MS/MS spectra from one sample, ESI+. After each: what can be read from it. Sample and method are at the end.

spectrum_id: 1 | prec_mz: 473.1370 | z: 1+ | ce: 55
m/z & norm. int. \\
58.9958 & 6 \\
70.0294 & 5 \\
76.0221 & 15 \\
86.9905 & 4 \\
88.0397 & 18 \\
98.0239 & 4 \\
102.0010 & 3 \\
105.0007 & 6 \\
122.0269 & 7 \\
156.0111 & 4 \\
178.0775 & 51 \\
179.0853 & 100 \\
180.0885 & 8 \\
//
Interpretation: The ion is C23H25N2O7S+. tR 485 s.
Peak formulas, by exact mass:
- 58.9958 C2H3S+
- 70.0294 C3H4NO+
- 76.0221 C2H6NS+
- 86.9905 C3H3OS+
- 88.0397 C3H6NO2+
- 98.0239 C4H4NO2+
- 105.0007 C3H5O2S+
- 122.0269 C3H8NO2S+

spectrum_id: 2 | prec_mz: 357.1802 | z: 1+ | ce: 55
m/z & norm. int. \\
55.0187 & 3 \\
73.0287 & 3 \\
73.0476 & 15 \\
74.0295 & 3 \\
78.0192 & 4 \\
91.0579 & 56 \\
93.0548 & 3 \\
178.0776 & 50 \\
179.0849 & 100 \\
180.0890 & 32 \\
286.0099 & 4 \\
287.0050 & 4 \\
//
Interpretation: The ion is C20H25N2O4+. This ion alone may not settle the call. tR 486 s.
Peak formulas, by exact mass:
- 78.0192 CH4NO3+
- 178.0776 C14H10+•
- 179.0849 C14H11+

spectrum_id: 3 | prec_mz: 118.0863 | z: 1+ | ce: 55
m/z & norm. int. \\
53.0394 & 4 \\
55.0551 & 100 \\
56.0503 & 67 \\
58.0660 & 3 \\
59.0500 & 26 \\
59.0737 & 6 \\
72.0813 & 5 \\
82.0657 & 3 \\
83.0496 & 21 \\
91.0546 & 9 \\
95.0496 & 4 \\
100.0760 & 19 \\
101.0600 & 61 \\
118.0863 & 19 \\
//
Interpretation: The ion is C5H12NO2+. tR 488 s.
Peak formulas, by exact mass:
- 55.0551 C4H7+ loss of CH5NO2
- 56.0503 C3H6N+ loss of C2H6O2
- 59.0500 C3H7O+ loss of C2H5NO
- 72.0813 C4H10N+ loss of CH2O2
- 83.0496 C5H7O+ loss of H2O + NH3
- 100.0760 C5H10NO+ loss of H2O
- 101.0600 C5H9O2+ loss of NH3
- 118.0863 C5H12NO2+ precursor

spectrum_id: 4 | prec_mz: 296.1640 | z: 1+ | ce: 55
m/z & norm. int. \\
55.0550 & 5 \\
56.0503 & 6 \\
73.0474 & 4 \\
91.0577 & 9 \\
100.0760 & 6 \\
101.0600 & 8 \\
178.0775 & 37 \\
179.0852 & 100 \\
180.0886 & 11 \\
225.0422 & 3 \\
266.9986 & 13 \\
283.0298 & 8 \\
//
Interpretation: The ion is C19H22NO2+. tR 489 s.
Peak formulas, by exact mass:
- 55.0550 C4H7+
- 56.0503 C3H6N+
- 100.0760 C5H10NO+
- 101.0600 C5H9O2+
- 178.0775 C14H10+•
- 179.0852 C14H11+

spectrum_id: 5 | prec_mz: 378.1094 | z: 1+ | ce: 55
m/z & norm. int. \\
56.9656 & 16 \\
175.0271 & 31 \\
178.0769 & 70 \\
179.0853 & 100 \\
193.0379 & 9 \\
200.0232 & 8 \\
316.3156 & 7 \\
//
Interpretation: Likely formula C20H21NO4 ([M+K]+, ion C20H21KNO4+). This ion alone may not settle the call. tR 490 s.
Peak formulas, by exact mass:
- 175.0271 C9H5NO3+•
- 179.0853 C14H11+

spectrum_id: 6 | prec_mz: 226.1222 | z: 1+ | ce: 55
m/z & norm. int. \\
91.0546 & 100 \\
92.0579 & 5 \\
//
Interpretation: The ion is C15H16NO+. tR 494 s.
Peak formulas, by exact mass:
- 91.0546 C7H7+

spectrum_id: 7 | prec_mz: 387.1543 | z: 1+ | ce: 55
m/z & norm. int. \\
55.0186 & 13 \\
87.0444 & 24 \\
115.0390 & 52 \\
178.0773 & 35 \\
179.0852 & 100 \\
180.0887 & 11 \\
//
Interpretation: Likely formula C20H19NO6 ([M+NH4]+, ion C20H23N2O6+). tR 520 s.
Peak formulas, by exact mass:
- 55.0186 C3H3O+
- 87.0444 C4H7O2+
- 115.0390 C5H7O3+
- 178.0773 C14H10+•
- 179.0852 C14H11+
Chance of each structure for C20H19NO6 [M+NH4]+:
- 0.17 COC(=O)CCC(=O)ONC(=O)OCC1c2ccccc2-c2ccccc21 (in silico)
- 0.83 something else

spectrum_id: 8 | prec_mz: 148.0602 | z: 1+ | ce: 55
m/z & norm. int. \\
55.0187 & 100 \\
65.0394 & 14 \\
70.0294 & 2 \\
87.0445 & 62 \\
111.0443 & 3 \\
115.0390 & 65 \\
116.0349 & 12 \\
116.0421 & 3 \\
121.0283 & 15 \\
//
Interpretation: Likely formula C5H9NO4 ([M+H]+, ion C5H10NO4+). tR 521 s.
Peak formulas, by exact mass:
- 55.0187 C3H3O+ loss of C2H7NO3
- 87.0445 C4H7O2+ loss of CH3NO2
- 116.0349 C4H6NO3+ loss of CH4O
Chance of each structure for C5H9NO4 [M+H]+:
- 0.14 4-O-amino 1-O-methyl butanedioate, COC(=O)CCC(=O)ON
- 0.05 COC(=O)CCC(=O)NO (in silico)
- 0.81 something else

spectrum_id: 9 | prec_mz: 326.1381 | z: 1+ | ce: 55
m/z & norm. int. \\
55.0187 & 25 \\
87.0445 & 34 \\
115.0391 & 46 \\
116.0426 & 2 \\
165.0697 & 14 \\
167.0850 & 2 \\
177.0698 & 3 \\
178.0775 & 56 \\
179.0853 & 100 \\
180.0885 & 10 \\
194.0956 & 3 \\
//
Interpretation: The ion is C19H20NO4+. tR 521 s.
Peak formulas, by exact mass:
- 55.0187 C3H3O+
- 87.0445 C4H7O2+
- 115.0391 C5H7O3+
- 165.0697 C13H9+
- 178.0775 C14H10+•
- 179.0853 C14H11+

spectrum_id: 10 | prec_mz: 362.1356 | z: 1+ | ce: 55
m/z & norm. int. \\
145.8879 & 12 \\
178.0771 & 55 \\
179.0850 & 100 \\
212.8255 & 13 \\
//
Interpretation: Likely formula C20H21NO4 ([M+Na]+, ion C20H21NNaO4+). This ion alone may not settle the call. tR 537 s.
Peak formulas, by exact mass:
- 178.0771 C14H10+•
- 179.0850 C14H11+

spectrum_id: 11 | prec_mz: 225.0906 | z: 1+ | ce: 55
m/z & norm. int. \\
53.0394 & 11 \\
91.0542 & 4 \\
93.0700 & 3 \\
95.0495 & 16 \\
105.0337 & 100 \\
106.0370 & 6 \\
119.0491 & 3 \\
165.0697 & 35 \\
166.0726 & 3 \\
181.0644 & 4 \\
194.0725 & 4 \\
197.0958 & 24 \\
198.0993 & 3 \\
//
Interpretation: The ion is C15H13O2+. tR 557 s.
Peak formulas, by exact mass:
- 53.0394 C4H5+
- 95.0495 C6H7O+
- 105.0337 C7H5O+
- 165.0697 C13H9+ loss of C2H4O2
- 197.0958 C14H13O+ loss of CO
Chance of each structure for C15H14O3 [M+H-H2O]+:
- 0.12 methyl 2-hydroxy-2,2-diphenylacetate, COC(=O)C(O)(c1ccccc1)c1ccccc1
- 0.06 2-hydroxy-2-methoxy-1,2-diphenylethanone, COC(O)(C(=O)c1ccccc1)c1ccccc1 (in silico)
- 0.82 something else

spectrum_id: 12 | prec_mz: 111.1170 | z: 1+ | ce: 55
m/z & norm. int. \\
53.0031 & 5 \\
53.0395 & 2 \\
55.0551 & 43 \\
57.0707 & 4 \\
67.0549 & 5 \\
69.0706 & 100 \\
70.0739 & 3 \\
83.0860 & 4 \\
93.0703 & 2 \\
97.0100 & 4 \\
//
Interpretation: The ion is C8H15+. tR 559 s.
Peak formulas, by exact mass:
- 55.0551 C4H7+ loss of C4H8
- 57.0707 C4H9+ loss of C4H6
- 67.0549 C5H7+ loss of C3H8
- 69.0706 C5H9+ loss of C3H6

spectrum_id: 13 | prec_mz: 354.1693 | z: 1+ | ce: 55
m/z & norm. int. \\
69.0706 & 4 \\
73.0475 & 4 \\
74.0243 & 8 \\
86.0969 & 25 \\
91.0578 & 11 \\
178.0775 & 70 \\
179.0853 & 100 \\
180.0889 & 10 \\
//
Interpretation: The ion is C21H24NO4+. tR 563 s.
Peak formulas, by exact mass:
- 69.0706 C5H9+
- 74.0243 C2H4NO2+
- 86.0969 C5H12N+
- 178.0775 C14H10+•
- 179.0853 C14H11+

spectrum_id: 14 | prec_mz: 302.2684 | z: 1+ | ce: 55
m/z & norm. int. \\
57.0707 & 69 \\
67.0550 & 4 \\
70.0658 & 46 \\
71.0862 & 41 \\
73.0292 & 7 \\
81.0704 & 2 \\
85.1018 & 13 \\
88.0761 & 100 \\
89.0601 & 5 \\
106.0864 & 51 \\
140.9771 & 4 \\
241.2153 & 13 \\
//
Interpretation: Likely formula C17H35NO3 ([M+H]+, ion C17H36NO3+). tR 566 s.
Peak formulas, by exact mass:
- 57.0707 C4H9+
- 67.0550 C5H7+
- 70.0658 C4H8N+
- 71.0862 C5H11+
- 73.0292 C3H5O2+
- 85.1018 C6H13+
- 88.0761 C4H10NO+
- 106.0864 C4H12NO2+
Chance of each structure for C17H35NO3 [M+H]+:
- 0.16 N,N-bis(2-hydroxyethyl)tridecanamide, CCCCCCCCCCCCC(=O)N(CCO)CCO
- 0.84 something else

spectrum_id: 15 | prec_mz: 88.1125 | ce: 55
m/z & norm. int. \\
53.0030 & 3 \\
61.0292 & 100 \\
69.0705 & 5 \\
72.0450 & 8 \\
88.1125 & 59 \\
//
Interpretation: No confident match or formula. tR 670 s.

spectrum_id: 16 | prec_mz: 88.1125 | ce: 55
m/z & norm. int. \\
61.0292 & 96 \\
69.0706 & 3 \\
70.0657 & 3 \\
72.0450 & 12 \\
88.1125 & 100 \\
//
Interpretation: Unknown. tR 699 s.

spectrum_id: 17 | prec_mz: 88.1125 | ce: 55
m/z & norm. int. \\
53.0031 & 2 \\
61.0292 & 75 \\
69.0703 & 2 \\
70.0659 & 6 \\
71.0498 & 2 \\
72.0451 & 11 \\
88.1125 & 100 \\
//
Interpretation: Not annotated. tR 709 s.

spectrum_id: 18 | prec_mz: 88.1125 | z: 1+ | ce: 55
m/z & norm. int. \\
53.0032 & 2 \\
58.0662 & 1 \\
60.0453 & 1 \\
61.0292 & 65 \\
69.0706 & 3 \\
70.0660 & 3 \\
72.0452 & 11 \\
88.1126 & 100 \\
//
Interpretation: Not annotated. tR 718 s.

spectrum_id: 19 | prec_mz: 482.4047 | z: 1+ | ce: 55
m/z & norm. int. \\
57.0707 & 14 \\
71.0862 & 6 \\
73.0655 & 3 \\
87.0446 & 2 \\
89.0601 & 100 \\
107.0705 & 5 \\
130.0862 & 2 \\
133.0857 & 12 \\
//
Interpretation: Likely formula C25H52O7 ([M+NH4]+, ion C25H56NO7+). tR 765 s.
Peak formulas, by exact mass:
- 57.0707 C4H9+
- 71.0862 C5H11+
- 107.0705 C4H11O3+
Chance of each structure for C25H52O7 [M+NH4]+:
- 0.51 CCCCCCCCCCCCCOCCOCCOCCOCCOCCOCCO
- 0.04 CC(C)CCCCCCCCCCOCCOCCOCCOCCOCCOCCO
- 0.45 something else

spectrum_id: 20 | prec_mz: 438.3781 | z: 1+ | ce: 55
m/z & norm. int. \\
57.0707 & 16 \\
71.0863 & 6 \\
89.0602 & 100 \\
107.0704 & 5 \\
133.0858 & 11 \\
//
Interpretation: Likely formula C23H48O6 ([M+NH4]+, ion C23H52NO6+). tR 769 s.
Peak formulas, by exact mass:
- 57.0707 C4H9+
- 71.0863 C5H11+
- 107.0704 C4H11O3+
Chance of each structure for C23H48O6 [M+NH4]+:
- 0.28 2-[2-[2-[2-(2-tridecoxyethoxy)ethoxy]ethoxy]ethoxy]ethanol, CCCCCCCCCCCCCOCCOCCOCCOCCOCCO
- 0.72 something else

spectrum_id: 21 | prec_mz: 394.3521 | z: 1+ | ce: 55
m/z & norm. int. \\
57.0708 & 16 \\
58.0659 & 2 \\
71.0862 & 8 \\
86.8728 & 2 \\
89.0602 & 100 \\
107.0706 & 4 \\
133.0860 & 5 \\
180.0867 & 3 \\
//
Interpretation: Likely formula C21H44O5 ([M+NH4]+, ion C21H48NO5+). Likely class: Organooxygen compounds. tR 769 s.
Peak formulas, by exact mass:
- 57.0708 C4H9+
- 71.0862 C5H11+
- 107.0706 C4H11O3+
Chance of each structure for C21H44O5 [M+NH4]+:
- 0.48 2-[2-[2-(2-tridecoxyethoxy)ethoxy]ethoxy]ethanol, CCCCCCCCCCCCCOCCOCCOCCOCCO
- 0.52 something else

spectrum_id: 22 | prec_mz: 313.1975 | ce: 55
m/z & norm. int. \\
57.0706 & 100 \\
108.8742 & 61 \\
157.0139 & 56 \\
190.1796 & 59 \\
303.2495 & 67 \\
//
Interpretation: No confident match or formula. tR 779 s.

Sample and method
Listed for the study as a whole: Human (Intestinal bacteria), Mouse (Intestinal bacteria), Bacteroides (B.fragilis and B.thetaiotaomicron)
Instrument: Thermo Q-Exactive HF
This injection: method: Fmoc-derivatization-LC-HRMS; treatment: 13C-labelled inulin tracer; time: 24 h; material: microbial cells; sample source: mouse feces
Data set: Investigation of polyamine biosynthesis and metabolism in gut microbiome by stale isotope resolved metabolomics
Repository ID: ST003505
